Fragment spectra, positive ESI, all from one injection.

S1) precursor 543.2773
70.0658:1.00 C4H8N+
72.0814:0.25 C4H10N+
133.0610:0.06 C4H9N2O3+
152.0564:0.04
169.1335:0.34 C9H17N2O+
197.1286:0.17 C10H17N2O2+
312.1552:0.13 C14H22N3O5+
329.1817:0.45
383.2306:0.06
411.2220:0.09 C14H31N6O8+ loss of C9H8O
C23H39N6O9+; most likely C23H38N6O9 as [M+H]+. No structure assigned. Class: Polypeptides. Estimated probability 0.98. Elutes at 80 s.
Ranked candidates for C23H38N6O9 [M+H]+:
  CC(C)C(N)C(=O)NC(CC(=O)O)C(=O)N1CCCC1C(=O)NC(C(=O)NC(CC(N)=O)C(=O)O)C(C)C (in silico) 20%
  none of these 80%

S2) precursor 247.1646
70.0658:0.31 C4H8N+ loss of C7H15NO4
72.0813:0.19 C4H10N+ loss of C7H13NO4
74.0605:0.16 C3H8NO+ loss of C8H15NO3
84.0812:0.11 C5H10N+ loss of C6H13NO4
85.0288:0.19 C4H5O2+ loss of C7H18N2O2
86.0969:1.00 C5H12N+ loss of C6H11NO4
88.0762:0.75 C4H10NO+ loss of C7H13NO3
116.0705:0.13 C5H10NO2+ loss of C6H13NO2
134.0812:0.38 C5H12NO3+ loss of C6H11NO
247.1656:0.29 precursor
C11H23N2O4+; most likely C11H22N2O4 as [M+H]+. No structure assigned. Class: Carboxylic acids and derivatives. Estimated probability 0.99. Elutes at 91 s.
Ranked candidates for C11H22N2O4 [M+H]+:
  CC(C)CC(N)C(=O)NC(C(=O)O)C(C)CO (in silico) 14%
  CC(C)CC(N)C(=O)N(C)C(C(=O)O)C(C)O 13%
  CCC(C)C(N)C(=O)NC(C(=O)O)C(C)CO (in silico) 4%
  none of these 69%

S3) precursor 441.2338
70.0657:1.00 C4H8N+
72.0815:0.04
84.0448:0.04
84.0810:0.03
129.1022:0.03
199.1076:0.06 C9H15N2O3+
215.1390:0.57 C10H19N2O3+
227.1028:0.11 C10H15N2O4+
392.1678:0.02
441.2346:0.04 precursor
C20H33N4O7+; most likely C20H32N4O7 as [M+H]+. No structure assigned. Class: Polypeptides. Estimated probability 1.00. Elutes at 92 s.
Ranked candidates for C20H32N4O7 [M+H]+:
  CC(C)C(NC(=O)C1CCCN1C(=O)C(CCC(=O)O)NC(=O)C1CCCN1)C(=O)O (in silico) 17%
  CC(C)C(NC(=O)C1CCCN1C(=O)C1CCCN1C(=O)C(N)CCC(=O)O)C(=O)O (in silico) 5%
  none of these 78%

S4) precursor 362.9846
70.0656:0.12
84.0811:0.11
120.9662:0.27
200.9325:0.12 H4NaO7P2+ loss of C6H10O5
228.9874:0.15 CH11O9P2+ loss of C5H3NaO3
246.9976:0.15
265.0078:0.48 C6H11NaO8P+ loss of H3PO4
283.0176:0.09
344.9739:1.00 C6H12NaO11P2+ loss of H2O
362.9845:0.92 precursor
[M+Na]+, C6H14O12P2, O=P(O)(O)OCC1OC(O)(COP(=O)(O)O)C(O)C1O, Fosfructose [level 2] The isomer Fructose 1,6-biphosphate (O=C(C(O)COP(=O)(O)O)C(O)C(O)COP(=O)(O)O) fits about as well. Compound class: Organooxygen compounds. Elutes at 93 s.

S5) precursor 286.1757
70.0658:1.00 C4H8N+
72.0814:0.07 C4H10N+
84.0813:0.09 C5H10N+
86.0969:0.07 C5H12N+
127.0867:0.40 C6H11N2O+ loss of C7H13NO3
129.1025:0.06 C6H13N2O+ loss of C7H11NO3
155.0814:0.31 C7H11N2O2+ loss of C6H13NO2
229.1550:0.09 C11H21N2O3+ loss of C2H3NO
262.8922:0.07
286.1762:0.11 precursor
C13H24N3O4+; most likely C13H23N3O4 as [M+H]+. No structure assigned. Estimated probability 0.98. Elutes at 112 s.
Ranked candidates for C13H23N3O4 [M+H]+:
  Gly-Pro-Ile, CCC(C)C(NC(=O)C1CCCN1C(=O)CN)C(=O)O 16%
  Gly-Pro-Leu, CC(C)CC(NC(=O)C1CCCN1C(=O)CN)C(=O)O 10%
  none of these 74%

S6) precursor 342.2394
70.0657:1.00 C4H8N+
72.0814:0.02
84.0812:0.02
86.0969:0.21 C5H12N+
98.0604:0.02 C5H8NO+
132.1021:0.01 C6H14NO2+
183.1492:0.08 C10H19N2O+ loss of C7H13NO3
211.1440:0.12 C11H19N2O2+ loss of C6H13NO2
229.1544:0.55 C11H21N2O3+ loss of C6H11NO
342.2382:0.22 precursor
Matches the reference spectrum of diprotin A. Formula C17H31N3O4, ion [M+H]+, structure CCC(C)C(N)C(=O)N1CCCC1C(=O)NC(C(=O)O)C(C)CC. No standard was run, so an isomer is possible. Elutes at 137 s.

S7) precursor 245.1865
55.0549:0.08 C4H7+ loss of C8H18N2O3
69.0706:0.03
70.0658:0.03
72.0814:0.47 C4H10N+ loss of C8H15NO3
86.0969:1.00 C5H12N+ loss of C7H13NO3
113.0346:0.04 C4H5N2O2+ loss of C8H20O
132.1024:0.03
144.0809:0.05
146.1175:0.24 C7H16NO2+ loss of C5H9NO
245.1862:0.13 precursor
C12H25N2O3+; most likely C12H24N2O3 as [M+H]+. No structure assigned. Class: Carboxylic acids and derivatives. Estimated probability 0.97. Elutes at 138 s.

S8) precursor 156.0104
65.0392:0.45 C5H5+ loss of CHNO2S
68.0501:0.22 C4H6N+ loss of C2O2S
78.0344:0.02
79.0184:0.04
80.0500:0.07 C5H6N+ loss of CO2S
92.0499:0.69 C6H6N+ loss of O2S
96.0447:0.04
108.0446:1.00 C6H6NO+ loss of OS
110.0602:0.33
156.0113:0.08 precursor
Composition C6H6NO2S+; not identified further. Class: Benzene and substituted derivatives. Estimated probability 1.00. Elutes at 141 s.

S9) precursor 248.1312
57.0342:0.07 C3H5O+ loss of C8H17NO2S
67.0548:0.18 C5H7+ loss of C6H15NO3S
76.0221:0.09 C2H6NS+ loss of C9H16O3
89.0060:0.11 C3H5OS+ loss of C8H17NO2
105.0007:0.06 C3H5O2S+ loss of C8H17NO
109.1014:0.14 C8H13+ loss of C3H9NO3S
122.0271:0.64 C3H8NO2S+ loss of C8H14O
127.1118:0.41 C8H15O+ loss of C3H7NO2S
159.0837:1.00 C8H15OS+ loss of C3H7NO2
248.1310:0.14 precursor
C11H22NO3S+; most likely C11H21NO3S as [M+H]+. No structure assigned. Class: Carboxylic acids and derivatives. Estimated probability 0.99. Elutes at 141 s.
Ranked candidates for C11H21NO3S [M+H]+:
  CCCCCC(=O)CCSCC(N)C(=O)O (in silico) 16%
  none of these 84%

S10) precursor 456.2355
60.0815:0.10 C3H10N+
70.0657:0.05 C4H8N+
71.0735:0.03
86.0968:0.41 C5H12N+
98.9844:0.02
104.1073:0.55 C5H14NO+
124.9999:0.21 C2H6O4P+
184.0732:1.00 C5H15NO4P+
438.2243:0.04 C19H37NO8P+ loss of H2O
456.2350:0.31 precursor
C19H39NO9P+; most likely C19H38NO9P as [M+H]+. No structure assigned. Class: Glycerophospholipids. Estimated probability 0.90. Elutes at 141 s.
Ranked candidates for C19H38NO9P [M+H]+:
  CCOC(=O)CCCCCCCC(=O)OCC(O)COP(=O)([O-])OCC[N+](C)(C)C (in silico) 13%
  none of these 87%

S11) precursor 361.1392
199.1231:0.24 C13H15N2+ loss of C5H6O6
200.0943:0.28 C12H12N2O+•
213.1020:0.31 C13H13N2O+ loss of C5H8O5
227.1176:0.25 C14H15N2O+ loss of C4H6O5
255.1126:0.50 C15H15N2O2+ loss of C3H6O4
273.1230:1.00 C15H17N2O3+ loss of C3H4O3
283.1073:0.38 C16H15N2O3+ loss of C2H6O3
301.1179:0.47 C16H17N2O4+ loss of C2H4O2
333.1442:0.28 C17H21N2O5+ loss of CO
361.1387:0.98 precursor
C18H21N2O6+; most likely C18H20N2O6 as [M+H]+. No structure assigned. Estimated probability 0.94. Elutes at 142 s.
Ranked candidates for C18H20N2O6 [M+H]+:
  CC1=C(CCC(=O)O)C(=Cc2[nH]c(C=O)c(C)c2CCC(=O)O)NC1=O (in silico) 9%
  Cc1c(-c2[nH]c(C=O)c(CCC(=O)O)c2C)[nH]c(C=O)c1CCC(=O)O (in silico) 3%
  Cc1c(C=O)[nH]c(-c2[nH]c(C=O)c(C)c2CCC(=O)O)c1CCC(=O)O (in silico) 3%
  none of these 85%

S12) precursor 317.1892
67.0549:0.09 C5H7+
81.0704:0.10 C6H9+
95.0858:0.09 C7H11+
97.0110:0.16 C5H5S+
196.1697:0.53 C12H22NO+ loss of C3H7NO2S
237.1304:0.09 C14H21OS+ loss of CH8N2O2
254.1569:0.25 C14H24NOS+ loss of CH5NO2
272.1676:0.09 C14H26NO2S+ loss of CH3NO
300.1626:0.16 C15H26NO3S+ loss of NH3
317.1887:1.00 precursor
Ion formula probably C15H29N2O3S+. Estimated probability 0.88. Elutes at 143 s.

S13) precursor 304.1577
56.0502:0.14 C3H6N+
67.0549:0.13 C5H7+
81.0704:0.14 C6H9+
95.0860:0.16 C7H11+
97.0110:0.09 C5H5S+
182.1534:0.16 C11H20NO+ loss of C3H6O3S
240.1415:0.15 C13H22NOS+ loss of CH2O2 + H2O
258.1517:0.12 C13H24NO2S+ loss of CH2O2
286.1474:0.16 C14H24NO3S+ loss of H2O
304.1573:1.00 precursor
C14H26NO4S+; most likely C14H25NO4S as [M+H]+. No structure assigned. Class: Carboxylic acids and derivatives. Estimated probability 0.93. Elutes at 145 s.
Ranked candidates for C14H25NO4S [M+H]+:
  O=C(O)CCCCCCCCCC1NC(C(=O)O)CS1 (in silico) 15%
  none of these 85%

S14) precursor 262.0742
58.9957:0.05 C2H3S+
84.0449:0.13 C4H6NO+ loss of C6H10O4S
98.0604:0.06 C5H8NO+ loss of C5H8O4S
130.0323:0.05 C5H8NOS+ loss of C5H8O4
170.0811:1.00 C8H12NO3+ loss of C2H4O2S
174.0584:0.12 C7H12NO2S+ loss of C3H4O3
175.0296:0.04
202.0532:0.28 C8H12NO3S+ loss of C2H4O2
216.0687:0.45 C9H14NO3S+ loss of CH2O2
262.0740:0.31 precursor
Composition C10H16NO5S+; not identified further. Class: Carboxylic acids and derivatives. Estimated probability 0.97. Elutes at 145 s.
Ranked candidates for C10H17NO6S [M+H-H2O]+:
  O=C(O)CCCC(NC(CCS)C(=O)O)C(=O)O 6%
  CSCCC(NC(CCC(=O)O)C(=O)O)C(=O)O 4%
  none of these 90%

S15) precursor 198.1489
67.0548:0.17 C5H7+ loss of C6H13NO2
69.0705:0.65 C5H9+ loss of C6H11NO2
93.0702:0.24 C7H9+ loss of C4H11NO2
97.0651:0.18 C6H9O+ loss of C5H11NO
107.0859:0.24 C8H11+ loss of C3H9NO2
135.1169:0.47 C10H15+ loss of CH5NO2
152.1434:0.37 C10H18N+ loss of CH2O2
153.1274:0.22 C10H17O+ loss of CH3NO
170.1538:0.16 C10H20NO+ loss of CO
198.1488:1.00 precursor
Composition C11H20NO2+; not identified further. Estimated probability 1.00. Elutes at 146 s.

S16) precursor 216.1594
69.0705:0.23 C5H9+ loss of C6H13NO3
93.0702:0.09 C7H9+ loss of C4H13NO3
97.0652:0.08 C6H9O+ loss of C5H13NO2
107.0858:0.08 C8H11+ loss of C3H11NO3
135.1169:0.23 C10H15+ loss of CH7NO3
152.1434:0.18 C10H18N+ loss of CH2O2 + H2O
153.1274:0.12 C10H17O+ loss of CH5NO2
170.0812:0.21
170.1538:0.09 C10H20NO+ loss of CH2O2
198.1489:1.00 C11H20NO2+ loss of H2O
Level 3: related to the [M+H]+ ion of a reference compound, CCCC(C)CC(CN)CC(=O)O, with +CO (+27.9949 Da). That gives C11H21NO3 ([M+H]+). The formula is firmer than the structure. Elutes at 146 s.

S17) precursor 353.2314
55.0550:0.69 C4H7+
83.0497:0.53 C5H7O+
91.0546:0.30 C7H7+
93.0703:0.29 C7H9+
101.0601:1.00 C5H9O2+
111.0443:0.73 C6H7O2+
129.0547:0.55 C6H9O3+
181.0858:0.31 C10H13O3+ loss of C10H20O2
189.1638:0.29 C14H21+ loss of C6H12O5
317.2107:0.57 C20H29O3+ loss of 2 H2O
Composition C20H33O5+; not identified further. Estimated probability 1.00. Elutes at 149 s.

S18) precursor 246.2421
57.0706:0.05 C4H9+ loss of C10H23NO2
70.0657:0.08
86.0968:0.04
88.0761:0.12
102.0917:0.03
106.0865:0.08
172.1112:0.03
200.1069:0.11
228.2319:0.06 C14H30NO+ loss of H2O
246.2424:1.00 precursor
Composition C14H32NO2+; not identified further. Estimated probability 1.00. Elutes at 153 s.

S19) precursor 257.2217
55.0550:0.22 C4H7+
67.0550:0.29 C5H7+ loss of C9H22N2O2
69.0705:0.37 C5H9+ loss of C9H20N2O2
81.0704:0.39 C6H9+ loss of C8H20N2O2
83.0859:0.17 C6H11+ loss of C8H18N2O2
95.0859:0.54 C7H11+ loss of C7H18N2O2
194.1902:0.22 C13H24N+ loss of CH5NO2
214.1800:0.28 C12H24NO2+ loss of C2H5N
240.1956:1.00 C14H26NO2+ loss of NH3
257.2231:0.20 precursor
C14H29N2O2+; most likely C14H28N2O2 as [M+H]+. No structure assigned. Class: Fatty Acyls. Estimated probability 0.72. Elutes at 153 s.
Ranked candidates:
  tetradecanediamide, NC(=O)CCCCCCCCCCCCC(N)=O as [M+H]+ 47%
  13-cyanotridecanoic acid, N#CCCCCCCCCCCCCC(=O)O as [M+NH4]+ 11%
  none of these 42%

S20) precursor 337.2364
67.0548:0.40 C5H7+
81.0704:0.33 C6H9+
91.0546:0.31 C7H7+
93.0703:0.27 C7H9+
105.0701:0.31 C8H9+
131.0856:0.30 C10H11+
209.1327:0.27
283.2050:0.28 C20H27O+ loss of 3 H2O
301.2157:1.00 C20H29O2+ loss of 2 H2O
319.2241:0.42
Composition C20H33O4+; not identified further. Estimated probability 1.00. Elutes at 155 s.
Ranked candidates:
  dinoprost, CCCCCC(O)C=CC1C(O)CC(O)C1CC=CCCCC(=O)O as [M+H-H2O]+ 30%
  PGB1, CCCCCC(O)C=CC1=C(CCCCCCC(=O)O)C(=O)CC1 as [M+H]+ 26%
  Prostaglandin F2-alpha 1,11-lactone, CCCCCC(O)C=CC1C2CC(O)C1CC=CCCCC(=O)O2 as [M+H]+ 4%
  none of these 40%

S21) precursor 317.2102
67.0549:0.22 C5H7+
71.0861:0.22 C5H11+
81.0704:0.21 C6H9+
91.0546:0.23 C7H7+
105.0702:0.20 C8H9+
117.0701:0.21 C9H9+
131.0856:0.23 C10H11+ loss of C10H18O3
143.0856:0.25 C11H11+ loss of C9H18O3
299.2002:0.53 C20H27O2+ loss of H2O
317.2114:1.00 precursor
Composition C20H29O3+; not identified further. Estimated probability 1.00. Elutes at 156 s.

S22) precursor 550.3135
60.0815:0.12 C3H10N+
70.0657:0.02
71.0735:0.04
86.0968:0.45 C5H12N+
98.9845:0.04
104.1073:0.60 C5H14NO+
124.9999:0.25 C2H6O4P+
184.0733:1.00 C5H15NO4P+
532.3047:0.04
550.3140:0.32 precursor
Composition C26H49NO9P+; not identified further. Class: Glycerophospholipids. Estimated probability 0.93. Elutes at 157 s.

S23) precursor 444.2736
67.0548:0.08 C5H7+
70.0657:0.06 C4H8N+
81.0704:0.06 C6H9+
84.0449:0.08 C4H6NO+
86.0605:0.25 C4H8NO+
86.0967:0.06 C5H12N+
128.0707:0.35 C6H10NO2+
299.2001:0.10 C20H27O2+ loss of C6H11NO3
317.2104:0.19 C20H29O3+ loss of C6H9NO2
444.2740:1.00 precursor
Composition C26H38NO5+; not identified further. Estimated probability 0.92. Elutes at 158 s.

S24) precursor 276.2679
57.0706:0.02
58.0658:0.05 C3H8N+
72.0814:0.01
84.0814:0.01
91.0547:0.47 C7H7+ loss of C12H27N
100.1124:0.27 C6H14N+ loss of C13H20
128.1434:0.05 C8H18N+ loss of C11H16
142.1591:0.88 C9H20N+ loss of C10H14
184.2060:0.44 C12H26N+ loss of C7H8
276.2680:1.00 precursor
Composition C19H34N+; not identified further. Class: Benzene and substituted derivatives. Estimated probability 1.00. Elutes at 158 s.

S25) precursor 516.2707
71.0861:0.46 C5H11+
86.0969:0.21 C5H12N+
91.0547:0.24 C7H7+
99.0809:0.22 C6H11O+
105.0703:0.21 C8H9+
117.0701:0.22 C9H9+
119.0857:0.22 C9H11+
151.1117:0.20 C10H15O+
375.2525:1.00 C23H35O4+ loss of C2H8NO4P
455.2185:0.29 C23H36O7P+ loss of C2H7NO
Composition C25H43NO8P+; not identified further. Estimated probability 0.92. Elutes at 162 s.

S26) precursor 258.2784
57.0706:0.11 C4H9+
58.0658:0.15 C3H8N+
71.0861:0.07 C5H11+ loss of C11H25NO
72.0815:0.02 C4H10N+ loss of C12H26O
76.0762:0.18 C3H10NO+ loss of C13H26
85.1016:0.03 C6H13+ loss of C10H23NO
86.0969:0.01 C5H12N+ loss of C11H24O
104.1073:0.02 C5H14NO+ loss of C11H22
212.2368:0.03 C14H30N+ loss of C2H6O
258.2788:1.00 precursor
C16H36NO+; most likely C16H35NO as [M+H]+. No structure assigned. Estimated probability 0.97. Elutes at 163 s.

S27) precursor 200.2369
55.9351:0.09
57.0706:0.82 C4H9+ loss of C9H21N
71.0861:0.59 C5H11+ loss of C8H19N
85.1016:0.31 C6H13+ loss of C7H17N
88.9689:0.04
128.9508:0.13
135.9453:0.05
146.9612:0.08
158.9612:0.08
200.2372:1.00 precursor
Composition C13H30N+; not identified further. Class: Organonitrogen compounds. Estimated probability 1.00. Elutes at 163 s.

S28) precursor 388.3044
70.0656:0.11 C4H8N+
72.0815:0.14 C4H10N+
84.0813:0.19 C5H10N+
85.0289:1.00 C4H5O2+
86.0969:0.23 C5H12N+
91.0549:0.13 C7H7+
133.1012:0.36 C10H13+
145.0494:0.11 C6H9O4+
184.0736:0.20 C9H12O4+•
388.3058:0.79 precursor
Level 3: CAR 14:0;O | C21H41NO5 | [M+H]+. The places of the oxygens and of any double bond are not determined. Elutes at 163 s.

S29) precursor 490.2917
60.0815:0.14 C3H10N+
67.0549:0.03
71.0735:0.05
86.0969:0.48 C5H12N+
98.9846:0.03
104.1073:0.86 C5H14NO+
124.9999:0.26 C2H6O4P+
184.0733:1.00 C5H15NO4P+
472.2817:0.07 C24H43NO6P+ loss of H2O
490.2925:0.33 precursor
Level 3: LPC 16:3 | C24H44NO7P | [M+H]+. The chain is known only by its carbons and double bonds. Elutes at 164 s.

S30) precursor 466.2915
60.0815:0.14 C3H10N+
69.0705:0.03
71.0734:0.04
86.0969:0.46 C5H12N+
98.9846:0.03
104.1073:0.83 C5H14NO+
124.9999:0.26 C2H6O4P+
184.0733:1.00 C5H15NO4P+
448.2811:0.08 C22H43NO6P+ loss of H2O
466.2935:0.39 precursor
lysophosphatidylcholine; LPC 14:1; C22H44NO7P; [M+H]+. Double-bond position and branching are not determined. Elutes at 164 s.

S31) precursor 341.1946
57.0706:0.11 C4H9+
71.0497:0.19 C4H7O+
83.0496:0.14 C5H7O+
101.0601:0.14 C5H9O2+
107.0494:0.82 C7H7O+
149.0597:0.52 C9H9O2+ loss of C9H20O4
163.1116:0.58 C11H15O+ loss of C7H14O5
267.1223:1.00 C14H19O5+ loss of C4H10O
285.1325:0.15 C14H21O6+ loss of C4H8
323.1844:0.19 C18H27O5+ loss of H2O
Composition C18H29O6+; not identified further. Class: Benzene and substituted derivatives. Estimated probability 1.00. Elutes at 166 s.

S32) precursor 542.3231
60.0814:0.08 C3H10N+
71.0735:0.03
86.0968:0.36 C5H12N+
91.0546:0.01
98.9845:0.03
104.1073:0.20 C5H14NO+
124.9999:0.22
184.0732:1.00
524.3128:0.02
542.3239:0.08 precursor
Composition C26H50NNaO7P+; not identified further. Another ion of the same compound would help confirm this. Estimated probability 0.92. Elutes at 167 s.

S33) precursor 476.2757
62.0607:0.15 C2H8NO+
67.0548:0.25 C5H7+
69.0704:0.08 C5H9+
79.0547:0.14 C6H7+
81.0704:0.25 C6H9+
86.0968:0.12 C5H12N+
93.0702:0.18 C7H9+
95.0859:0.17 C7H11+
107.0858:0.09 C8H11+
335.2575:1.00 C21H35O3+ loss of C2H8NO4P
Composition C23H43NO7P+; not identified further. Class: Glycerophospholipids. Estimated probability 1.00. Elutes at 167 s.

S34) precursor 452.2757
55.0550:0.09 C4H7+
62.0607:0.17 C2H8NO+
67.0548:0.09 C5H7+
69.0705:0.16 C5H9+
81.0704:0.10 C6H9+
83.0860:0.09 C6H11+
95.0858:0.09 C7H11+
121.1013:0.06 C9H13+
280.2628:0.07 C18H34NO+ loss of C3H9O6P
311.2575:1.00 C19H35O3+ loss of C2H8NO4P
Composition C21H43NO7P+; not identified further. Class: Glycerophospholipids. Estimated probability 1.00. Elutes at 169 s.

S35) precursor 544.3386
60.0814:0.06 C3H10N+
71.0735:0.02
86.0968:0.31 C5H12N+
98.9844:0.02
104.1072:0.04 C5H14NO+
124.9998:0.21
184.0732:1.00
544.3390:0.04 precursor
Composition C26H52NNaO7P+; not identified further. Class: Glycerophospholipids. Another ion of the same compound would help confirm this. Estimated probability 0.94. Elutes at 170 s.

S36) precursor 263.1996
67.0549:0.26 C5H7+ loss of C12H20O2
79.0548:0.45 C6H7+ loss of C11H20O2
81.0705:0.30 C6H9+ loss of C11H18O2
91.0546:0.52 C7H7+ loss of C10H20O2
93.0703:0.71 C7H9+ loss of C10H18O2
105.0702:0.58 C8H9+ loss of C9H18O2
119.0857:0.64 C9H11+ loss of C8H16O2
133.1012:0.45 C10H13+ loss of C7H14O2
147.1167:0.26 C11H15+ loss of C6H12O2
263.2003:1.00 precursor
Composition C17H27O2+; not identified further. Estimated probability 1.00. Elutes at 171 s.

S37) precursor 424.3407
55.0550:0.05 C4H7+
60.0815:0.13 C3H10N+
67.0547:0.03
69.0705:0.06 C5H9+
81.0704:0.04
83.0859:0.03
85.0289:1.00 C4H5O2+
95.0858:0.04
144.1016:0.03
424.3416:0.77 precursor
Composition C25H46NO4+; not identified further. Estimated probability 1.00. Elutes at 172 s.

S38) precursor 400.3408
57.0342:0.02
57.0706:0.02
60.0815:0.10 C3H10N+
71.0861:0.01
85.0289:1.00 C4H5O2+
95.0859:0.01
144.1018:0.02
341.2680:0.04
400.3416:0.56 precursor
Composition C23H46NO4+; not identified further. Class: Fatty Acyls. Estimated probability 1.00. Elutes at 173 s.

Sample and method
Organism: Golden Syrian hamster
Acquired on: Q Exactive Plus
This injection: material: spleen; method: C8 column, positive mode, Q Exactive Plus; treatment: antibiotics; health: infected with Leishmania donovani
Data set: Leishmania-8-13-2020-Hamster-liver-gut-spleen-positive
